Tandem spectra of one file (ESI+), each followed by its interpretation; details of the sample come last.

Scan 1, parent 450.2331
319.0444:52 313.0012:51 304.0529:36 288.0580:58 287.0546:41 253.1430:59 [C14H21O4+] 235.1327:100 [C14H19O3+] 217.1222:56 [C14H17O2+] 121.0649:45 [C8H9O+] 93.0703:40 [C7H9+]
Call: C20H36NO10+; most likely C20H32O10 as [M+NH4]+. No structure assigned. Energy setting: 27.5.

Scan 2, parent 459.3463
177.0909:46 [C11H13O2+] 139.0753:33 [C8H11O2+] 123.1170:32 [C9H15+] 109.1014:57 [C8H13+] 95.0860:100 [C7H11+] 93.0703:38 [C7H9+] 81.0705:100 [C6H9+] 69.0707:41 [C5H9+] 67.0550:44 [C5H7+] 55.0550:32 [C4H7+]
Call: The ion is C29H47O4+. Energy setting: 27.5.

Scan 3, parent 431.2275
269.1745:88 [C15H25O4+] 195.1379:44 [C12H19O2+] 149.1324:74 [C11H17+] 107.0858:36 [C8H11+] 97.0288:48 [C5H5O2+] 93.0703:66 [C7H9+] 85.0290:53 [C4H5O2+] 81.0705:100 [C6H9+] 67.0550:74 [C5H7+] 61.0292:61 [C2H5O2+]
Call: The ion is C21H35O9+. Energy setting: 27.5.

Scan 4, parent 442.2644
163.0601:17 [C6H11O5+] 145.0495:53 [C6H9O4+] 133.0496:27 [C5H9O4+] 127.0391:32 [C6H7O3+] 115.0392:23 [C5H7O3+] 97.0288:58 [C5H5O2+] 85.0290:100 [C4H5O2+] 73.0291:67 [C3H5O2+] 69.0342:33 [C4H5O+] 57.0343:14 [C3H5O+]
Call: 2-octoxy-6-[[(2S,3R,4S,5R)-3,4,5-trihydroxyoxan-2-yl]oxymethyl]oxane-3,4,5-triol, C19H36O10, [M+NH4]+, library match (level 2). SMILES CCCCCCCCOC1OC(COC2OCC(O)C(O)C2O)C(O)C(O)C1O A positional isomer or stereoisomer could give the same spectrum. Class: Fatty Acyls. Energy setting: 27.5.

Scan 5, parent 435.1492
394.9934:3 303.0134:12 289.0920:3 275.0187:3 247.0235:2 127.0390:100 [C6H7O3+] 85.0289:8 [C4H5O2+] 71.0499:4
Call: C18H27O12+; most likely C18H26O12 as [M+H]+. No structure assigned. Likely class: Organooxygen compounds. Energy setting: 27.5.
Structure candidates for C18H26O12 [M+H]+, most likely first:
- Cc1occc(=O)c1OC1OC(COC2OC(C)C(O)C(O)C2O)C(O)C(O)C1O (in silico) 10%
- something else 90%

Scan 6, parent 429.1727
429.1728:45 [C18H30NaO10+ precursor] 285.1185:2 268.1230:3 267.1201:100 [C12H20NaO5+] 243.1075:4
Call: C18H30NaO10+; most likely C18H30O10 as [M+Na]+. No structure assigned. Likely class: Fatty Acyls. Energy setting: 27.5.

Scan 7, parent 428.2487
163.0602:26 [C6H11O5+] 145.0492:58 [C6H9O4+] 133.0495:21 [C5H9O4+] 127.0392:28 [C6H7O3+] 115.0391:37 [C5H7O3+] 97.0288:55 [C5H5O2+] 85.0290:100 [C4H5O2+] 73.0291:52 [C3H5O2+] 69.0342:30 [C4H5O+] 57.0343:29 [C3H5O+]
Call: C18H38NO10+; most likely C18H34O10 as [M+NH4]+. No structure assigned. Likely class: Fatty Acyls. Energy setting: 27.5.
Structure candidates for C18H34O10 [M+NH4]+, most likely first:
- CCCCCCCOC1OC(COC2OCC(O)C(O)C2O)C(O)C(O)C1O (in silico) 20%
- something else 80%

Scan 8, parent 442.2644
163.0598:24 [C6H11O5+] 145.0494:52 [C6H9O4+] 133.0495:31 [C5H9O4+] 127.0391:35 [C6H7O3+] 115.0393:29 [C5H7O3+] 97.0288:55 [C5H5O2+] 85.0290:100 [C4H5O2+] 73.0291:60 [C3H5O2+] 69.0342:28 [C4H5O+] 57.0343:14 [C3H5O+]
Call: [M+NH4]+ of C19H36O10: CCCCCCCCOC1OC(COC2OCC(O)C(O)C2O)C(O)C(O)C1O, or an isomer much like it. Likely class: Fatty Acyls. Energy setting: 27.5.
Structure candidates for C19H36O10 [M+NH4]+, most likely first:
- CCCCCCCCOC1OC(COC2OCC(O)C(O)C2O)C(O)C(O)C1O 15%
- something else 85%

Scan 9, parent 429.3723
429.3717:8 [C29H49O2+ precursor] 411.3621:41 [C29H47O+ (loss of H2O)] 97.1017:10 [C7H13+] 95.0858:8 [C7H11+] 83.0861:100 [C6H11+] 81.0704:14 [C6H9+] 71.0863:7 [C5H11+] 69.0706:34 [C5H9+] 57.0707:18 [C4H9+] 55.0551:32 [C4H7+]
Call: C29H49O2+; most likely C29H48O2 as [M+H]+. No structure assigned. Likely class: Steroids and steroid derivatives. Energy setting: 27.5.
Structure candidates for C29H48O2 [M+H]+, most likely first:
- 7alpha-Hydroxystigmasterol, CCC(C=CC(C)C1CCC2C3C(O)C=C4CC(O)CCC4(C)C3CCC12C)C(C)C 24%
- CCC(C=CC(C)C1C(O)CC2C3CC=C4CC(O)CCC4(C)C3CCC21C)C(C)C (in silico) 8%
- CCC(C=CC(C)C1CCC2C3CC4OC45CC(O)CCC5(C)C3CCC12C)C(C)C 5%
- CCC(C=CC(C)C1CCC2C3CC(=O)C4CC(O)CCC4(C)C3CCC12C)C(C)C 4%
- something else 59%

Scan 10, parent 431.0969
399.0708:12 [C20H15O9+ (loss of CH4O)] 371.0757:38 [C19H15O8+ (loss of C2H4O2)] 327.0495:100 [C17H11O7+] 325.0701:24 [C18H13O6+] 299.0547:25 [C16H11O6+] 299.0184:19 287.0546:64 [C15H11O6+] 283.0234:64 271.0242:9 229.0495:12 [C13H9O4+]
Call: The ion is C21H19O10+. Energy setting: 27.5.

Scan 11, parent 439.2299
439.2302:100 [C21H36NaO8+ precursor] 261.1826:11 [C15H26NaO2+] 259.1669:13 [C15H24NaO2+] 203.0526:18 [C6H12NaO6+] 201.0367:3 [C6H10NaO6+] 182.1537:1 91.0549:1 [C7H7+] 81.0705:1 [C6H9+] 71.0499:1 [C4H7O+] 69.0343:1 [C4H5O+]
Call: C21H36NaO8+; most likely C21H36O8 as [M+Na]+. No structure assigned. Likely class: Prenol lipids. Energy setting: 27.5.

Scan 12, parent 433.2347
335.2572:41 [C21H35O3+ (loss of H3PO4)] 261.2209:60 [C18H29O+] 121.1014:28 [C9H13+] 107.0859:32 [C8H11+] 98.9846:100 [H4O4P+] 95.0860:42 [C7H11+] 93.0704:43 [C7H9+] 81.0705:47 [C6H9+] 79.0549:34 [C6H7+] 67.0550:42 [C5H7+]
Call: C21H38O7P+; most likely C21H37O7P as [M+H]+. No structure assigned. Likely class: Glycerophospholipids. Energy setting: 27.5.

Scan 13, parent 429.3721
411.3619:100 [C29H47O+ (loss of H2O)] 393.3520:23 [C29H45+ (loss of 2 H2O)] 161.1324:25 [C12H17+] 155.1428:26 [C10H19O+] 147.1169:22 [C11H15+] 135.1167:23 [C10H15+] 109.1014:22 [C8H13+] 107.0858:32 [C8H11+] 95.0859:32 [C7H11+] 81.0705:39 [C6H9+]
Call: The ion is C29H49O2+. Energy setting: 27.5.
Structure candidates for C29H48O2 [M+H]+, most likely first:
- 6alpha-hydroxystigmast-4-en-3-one, CCC(CCC(C)C1CCC2C3CC(O)C4=CC(=O)CCC4(C)C3CCC12C)C(C)C 12%
- CCC(CCC(C)C1CCC2C3C(=O)C=C4CC(O)CCC4(C)C3CCC12C)C(C)C 8%
- something else 80%

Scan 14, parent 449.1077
449.1075:33 [C21H21O11+ precursor] 318.0685:3 317.0652:100 [C16H13O7+] 302.0417:61 [C15H10O7+•] 301.0339:14 [C15H9O7+] 274.0469:6 228.0414:3
Call: 5,7-dihydroxy-2-[4-hydroxy-3-[(2S,3R,4S,5R)-3,4,5-trihydroxyoxan-2-yl]oxyphenyl]-3-methoxychromen-4-one, C21H20O11, [M+H]+, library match (level 2). SMILES COc1c(-c2ccc(O)c(OC3OCC(O)C(O)C3O)c2)oc2cc(O)cc(O)c2c1=O Stereochemistry is not determined. Belongs to Phenylpropanoids and polyketides / Flavonoids. Energy setting: 27.5.

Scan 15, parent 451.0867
451.0863:4 [C20H19O12+ precursor] 320.0477:3 319.0445:100 [C15H11O8+] 273.0392:5 [C14H9O6+] 245.0444:5 [C13H9O5+] 217.0492:3 [C12H9O4+] 165.0183:4 [C8H5O4+] 153.0181:10 [C7H5O4+] 73.0291:13 [C3H5O2+] 57.0343:5
Call: C20H18O12, seen as [M+H]+. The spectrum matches Myricetin-3-O-xyloside, O=c1c(OC2OCC(O)C(O)C2O)c(-c2cc(O)c(O)c(O)c2)oc2cc(O)cc(O)c12 (MSI level 2). Isomers are not excluded. Class: Phenylpropanoids and polyketides > Flavonoids. Energy setting: 27.5.

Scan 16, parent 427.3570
427.3579:47 [C29H47O2+ precursor] 409.3464:100 [C29H45O+ (loss of H2O)] 391.3358:42 [C29H43+ (loss of 2 H2O)] 157.1013:34 [C12H13+] 145.1011:23 [C11H13+] 109.1017:26 [C8H13+] 95.0859:47 [C7H11+] 93.0704:23 [C7H9+] 81.0706:43 [C6H9+] 69.0706:25 [C5H9+]
Call: The ion is C29H47O2+. Likely class: Steroids and steroid derivatives. Energy setting: 27.5.

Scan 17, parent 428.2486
163.0597:18 [C6H11O5+] 145.0493:49 [C6H9O4+] 133.0494:31 [C5H9O4+] 127.0390:32 [C6H7O3+] 115.0390:22 [C5H7O3+] 97.0288:49 [C5H5O2+] 85.0289:100 [C4H5O2+] 73.0291:74 [C3H5O2+] 69.0342:32 [C4H5O+] 57.0343:15 [C3H5O+]
Call: C18H38NO10+; most likely C18H34O10 as [M+NH4]+. No structure assigned. Likely class: Fatty Acyls. Energy setting: 27.5.
Structure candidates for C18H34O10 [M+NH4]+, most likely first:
- CCCCCCCOC1OC(COC2OCC(O)C(O)C2O)C(O)C(O)C1O (in silico) 20%
- something else 80%

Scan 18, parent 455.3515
455.3523:89 [C30H47O3+ precursor] 437.3403:38 [C30H45O2+ (loss of H2O)] 247.1691:31 [C16H23O2+] 233.1534:36 [C15H21O2+] 229.1585:87 [C16H21O+] 207.1740:100 [C14H23O+] 189.1637:47 [C14H21+] 135.1167:26 [C10H15+] 133.1011:29 [C10H13+] 119.0857:28 [C9H11+]
Call: The ion is C30H47O3+. Likely class: Prenol lipids. Energy setting: 27.5.

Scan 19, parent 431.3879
413.3778:100 [C29H49O+ (loss of H2O)] 395.3663:46 [C29H47+ (loss of 2 H2O)] 159.1170:42 [C12H15+] 133.1009:24 [C10H13+] 107.0859:25 [C8H11+] 105.0703:35 [C8H9+] 95.0861:57 [C7H11+] 93.0704:28 [C7H9+] 81.0704:41 [C6H9+] 69.0706:34 [C5H9+]
Call: C29H51O2+; most likely C29H50O2 as [M+H]+. No structure assigned. Likely class: Steroids and steroid derivatives. Energy setting: 27.5.
Structure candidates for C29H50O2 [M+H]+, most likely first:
- Stigmast-4-ene-3,6-diol, CCC(CCC(C)C1CCC2C3CC(O)C4=CC(O)CCC4(C)C3CCC12C)C(C)C 19%
- CCC(CCC(C)C1CCC2C3CC4OC45CC(O)CCC5(C)C3CCC12C)C(C)C 4%
- 24-Ethylcholest-14-ene-3,16-diol, CCC(CCC(C)C1C(O)C=C2C3CCC4CC(O)CCC4(C)C3CCC21C)C(C)C 4%
- something else 73%

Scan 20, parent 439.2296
439.2300:100 [C21H36NaO8+ precursor] 411.0226:2 393.0119:5 339.1413:1 [C15H24NaO7+] 261.1824:11 [C15H26NaO2+] 259.1671:2 [C15H24NaO2+] 203.0529:3 [C6H12NaO6+] 201.0365:3 [C6H10NaO6+] 153.0182:2 [C7H5O4+] 121.0284:1 [C7H5O2+]
Call: C21H36NaO8+; most likely C21H36O8 as [M+Na]+. No structure assigned. Energy setting: 27.5.

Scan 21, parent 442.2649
163.0601:19 [C6H11O5+] 145.0496:48 [C6H9O4+] 133.0496:30 [C5H9O4+] 127.0392:31 [C6H7O3+] 115.0393:26 [C5H7O3+] 97.0289:56 [C5H5O2+] 85.0290:100 [C4H5O2+] 73.0292:68 [C3H5O2+] 69.0343:35 [C4H5O+] 57.0343:15 [C3H5O+]
Call: The ion is C19H40NO10+. Likely class: Fatty Acyls. Energy setting: 27.5.

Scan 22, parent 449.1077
449.1075:39 [C21H21O11+ precursor] 318.0690:3 317.0651:100 [C16H13O7+] 302.0417:66 [C15H10O7+•] 301.0338:15 [C15H9O7+] 274.0468:6 228.0415:3 153.0180:2 [C7H5O4+] 73.0291:3 [C3H5O2+]
Call: 5,7-dihydroxy-2-[4-hydroxy-3-[(2S,3R,4S,5R)-3,4,5-trihydroxyoxan-2-yl]oxyphenyl]-3-methoxychromen-4-one, C21H20O11, [M+H]+, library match (level 2). SMILES COc1c(-c2ccc(O)c(OC3OCC(O)C(O)C3O)c2)oc2cc(O)cc(O)c2c1=O Regioisomers cannot be ruled out by MS2. Belongs to Phenylpropanoids and polyketides / Flavonoids. Energy setting: 27.5.

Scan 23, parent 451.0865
320.0482:3 319.0444:100 [C15H11O8+] 273.0389:5 [C14H9O6+] 245.0445:5 [C13H9O5+] 217.0490:4 [C12H9O4+] 165.0187:3 [C8H5O4+] 153.0181:11 [C7H5O4+] 137.0232:2 [C7H5O3+] 111.0077:2 [C5H3O3+] 73.0291:15 [C3H5O2+]
Call: Putatively Myricetin-3-O-xyloside (C20H18O12, [M+H]+): O(c1c(-c2cc(O)c(O)c(O)c2)oc2cc(O)cc(O)c2c1=O)C1OCC(O)C(O)C1O A positional isomer or stereoisomer could give the same spectrum. (Flavonoids). Energy setting: 27.5.

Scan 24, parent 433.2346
335.2574:100 [C21H35O3+ (loss of H3PO4)] 261.2211:55 [C18H29O+] 121.1014:26 [C9H13+] 107.0857:35 [C8H11+] 98.9846:98 [H4O4P+] 95.0860:55 [C7H11+] 93.0703:48 [C7H9+] 81.0705:70 [C6H9+] 79.0548:42 [C6H7+] 67.0550:66 [C5H7+]
Call: C21H38O7P+; most likely C21H37O7P as [M+H]+. No structure assigned. Likely class: Glycerophospholipids. Energy setting: 27.5.

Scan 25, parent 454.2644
145.0494:48 [C6H9O4+] 133.0493:33 [C5H9O4+] 127.0390:31 [C6H7O3+] 115.0391:31 [C5H7O3+] 97.0288:61 [C5H5O2+] 85.0289:100 [C4H5O2+] 73.0291:82 [C3H5O2+] 69.0342:36 [C4H5O+] 61.0292:18 [C2H5O2+] 57.0343:18 [C3H5O+]
Call: C20H40NO10+; most likely C20H36O10 as [M+NH4]+. No structure assigned. Energy setting: 27.5.

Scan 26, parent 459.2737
459.2737:100 [C27H39O6+ precursor] 385.2367:48 [C24H33O4+ (loss of C3H6O2)] 367.2262:50 [C24H31O3+ (loss of C3H8O3)] 145.0647:31 [C10H9O+] 91.0547:28 [C7H7+] 81.0705:31 [C6H9+] 81.0341:28 [C5H5O+] 79.0548:35 [C6H7+] 67.0549:33 [C5H7+] 55.0550:30 [C4H7+]
Call: The ion is C27H39O6+. Energy setting: 27.5.

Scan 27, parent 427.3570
427.3567:57 [C29H47O2+ precursor] 409.3461:100 [C29H45O+ (loss of H2O)] 391.3357:35 [C29H43+ (loss of 2 H2O)] 159.1167:34 [C12H15+] 157.1010:29 [C12H13+] 133.1011:28 [C10H13+] 119.0859:28 [C9H11+] 105.0701:32 [C8H9+] 95.0860:41 [C7H11+] 81.0704:42 [C6H9+]
Call: The ion is C29H47O2+. Likely class: Steroids and steroid derivatives. Energy setting: 27.5.

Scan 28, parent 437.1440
353.1017:8 [C20H17O6+ (loss of CH8O4)] 341.1013:9 [C19H17O6+ (loss of C2H8O4)] 317.1017:7 [C17H17O6+] 287.0904:5 [C16H15O5+] 235.0603:7 [C12H11O5+] 211.0599:5 [C10H11O5+] 193.0496:7 [C10H9O4+] 181.0494:6 [C9H9O4+] 151.0389:5 [C8H7O3+] 107.0495:100 [C7H7O+]
Call: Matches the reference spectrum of Nothofagin. Formula C21H24O10, ion [M+H]+, structure O=C(CCc1ccc(O)cc1)c1c(O)cc(O)c(C2OC(CO)C(O)C(O)C2O)c1O. Ambiguous: Phloridzin (O=C(CCc1ccc(O)cc1)c1c(O)cc(O)cc1OC1OC(CO)C(O)C(O)C1O) fits too. Belongs to Linear 1,3-diarylpropanoids. Energy setting: 27.5.

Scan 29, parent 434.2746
151.1115:12 [C10H15O+] 135.1169:23 [C10H15+] 109.1015:13 [C8H13+] 107.0857:27 [C8H11+] 95.0859:14 [C7H11+] 93.0703:36 [C7H9+] 85.0654:100 [C5H9O+] 85.0290:15 [C4H5O2+] 81.0704:16 [C6H9+] 71.0499:44 [C4H7O+]
Call: C21H40NO8+; most likely C21H36O8 as [M+NH4]+. No structure assigned. Energy setting: 27.5.

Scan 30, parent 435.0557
417.0447:62 [C19H13O11+ (loss of H2O)] 385.0185:100 357.0240:11 [C17H9O9+ (loss of C2H6O3)] 356.0161:9 329.0282:8 [C16H9O8+] 311.0181:9 273.0754:64 [C15H13O5+] 231.0649:9 [C13H11O4+] 153.0181:40 [C7H5O4+] 147.0439:21 [C9H7O2+]
Call: The ion is C19H15O12+. Energy setting: 27.5.

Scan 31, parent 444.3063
427.2779:2 399.2847:20 [C21H39N2O5+ (loss of CH3NO)] 314.1970:14 [C16H28NO5+] 214.1437:25 [C11H20NO3+] 186.1488:66 [C10H20NO2+] 119.0855:2 86.0970:100 [C5H12N+] 81.0704:2 69.0705:5 [C5H9+] 55.0550:2
Call: C22H42N3O6+; most likely C22H38N2O6 as [M+NH4]+. No structure assigned. Likely class: Peptidomimetics. Energy setting: 27.5.
Structure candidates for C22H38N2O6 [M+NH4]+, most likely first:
- Angolide, CCC(C)C1N=C(O)C(C(C)C)OC(=O)C(C(C)CC)N=C(O)C(C(C)C)OC1=O 34%
- CC(C)C1OC(=O)C(C(C)C)N(C)C(=O)C(C(C)C)OC(=O)C(C(C)C)N(C)C1=O 12%
- something else 54%

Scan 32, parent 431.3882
413.3778:100 [C29H49O+ (loss of H2O)] 395.3664:21 [C29H47+ (loss of 2 H2O)] 159.1170:16 [C12H15+] 109.1013:18 [C8H13+] 107.0860:18 [C8H11+] 95.0861:28 [C7H11+] 93.0703:18 [C7H9+] 81.0704:38 [C6H9+] 69.0706:20 [C5H9+] 57.0707:18 [C4H9+]
Call: C29H51O2+; most likely C29H50O2 as [M+H]+. No structure assigned. Likely class: Steroids and steroid derivatives. Energy setting: 27.5.
Structure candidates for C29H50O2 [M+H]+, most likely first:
- Stigmast-4-ene-3,6-diol, CCC(CCC(C)C1CCC2C3CC(O)C4=CC(O)CCC4(C)C3CCC12C)C(C)C 19%
- CCC(CCC(C)C1CCC2C3CC4OC45CC(O)CCC5(C)C3CCC12C)C(C)C 4%
- 24-Ethylcholest-14-ene-3,16-diol, CCC(CCC(C)C1C(O)C=C2C3CCC4CC(O)CCC4(C)C3CCC21C)C(C)C 4%
- something else 73%

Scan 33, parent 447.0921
303.0496:100 [C15H11O7+] 257.0451:3 235.0964:3 229.0496:5 [C13H9O4+] 166.0501:4 165.0181:3 153.0180:6 [C7H5O4+] 137.0231:4 91.0543:3 73.0291:12 [C3H5O2+]
Call: The ion is C21H19O11+. Likely class: Flavonoids. Energy setting: 27.5.

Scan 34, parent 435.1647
417.1543:29 [C22H25O8+ (loss of H2O)] 303.0497:84 [C15H11O7+] 233.0804:55 [C13H13O4+] 209.0806:18 [C11H13O4+] 181.0494:100 [C9H9O4+] 177.0549:12 [C10H9O3+] 167.0703:52 [C9H11O3+] 121.0652:11 [C8H9O+] 107.0494:16 [C7H7O+] 100.1125:12
Call: C22H27O9+; most likely C22H26O9 as [M+H]+. No structure assigned. Likely class: Furanoid lignans. Energy setting: 27.5.
Structure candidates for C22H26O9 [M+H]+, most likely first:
- Ciwujiatone, COc1cc(C(=O)C2COC(c3cc(OC)c(O)c(OC)c3)C2CO)cc(OC)c1O 45%
- something else 55%

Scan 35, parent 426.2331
145.0495:39 [C6H9O4+] 133.0495:36 [C5H9O4+] 127.0390:30 [C6H7O3+] 115.1120:64 [C7H15O+] 115.0391:40 [C5H7O3+] 97.1016:69 [C7H13+] 97.0288:64 [C5H5O2+] 85.0290:83 [C4H5O2+] 73.0291:100 [C3H5O2+] 69.0342:33 [C4H5O+]
Call: C18H36NO10+; most likely C18H32O10 as [M+NH4]+. No structure assigned. Likely class: Fatty Acyls. Energy setting: 27.5.
Structure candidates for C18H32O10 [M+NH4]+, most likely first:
- CCCC=CCCOC1OC(COC2OCC(O)C(O)C2O)C(O)C(O)C1O (in silico) 10%
- C=CC(CCCC)OC1OC(COC2OCC(O)C(O)C2O)C(O)C(O)C1O (in silico) 3%
- something else 87%

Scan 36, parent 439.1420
439.1423:100 [C15H28NaO13+ precursor] 381.0790:1 365.1047:5 [C12H22NaO11+ (loss of C3H6O2)] 303.0138:1 277.0893:26 [C9H18NaO8+] 203.0527:1 147.0443:1 [C9H7O2+] 96.9223:9 85.0286:1 70.0657:1
Call: C15H28NaO13+; most likely C15H28O13 as [M+Na]+. No structure assigned. Energy setting: 27.5.

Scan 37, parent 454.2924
313.2733:100 [C19H37O3+] 282.2789:11 [C18H36NO+] 155.0102:6 [C3H8O5P+] 98.9846:6 [H4O4P+] 95.0860:9 [C7H11+] 85.1017:8 [C6H13+] 81.0705:5 [C6H9+] 71.0863:15 [C5H11+] 62.0608:24 [C2H8NO+] 57.0707:21 [C4H9+]
Call: [M+H]+ of LPE 16:0, C21H44NO7P (rule-based lipid annotation). Energy setting: 27.5.

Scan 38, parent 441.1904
441.1931:12 [C25H29O7+ precursor] 423.1804:19 [C25H27O6+ (loss of H2O)] 233.1169:21 [C14H17O3+] 195.1019:11 [C11H15O3+] 189.0907:13 [C12H13O2+] 187.0760:9 [C12H11O2+] 175.0756:20 [C11H11O2+] 163.0751:10 [C10H11O2+] 151.0754:23 [C9H11O2+] 137.0597:100 [C8H9O2+]
Call: The ion is C25H29O7+. Energy setting: 27.5.
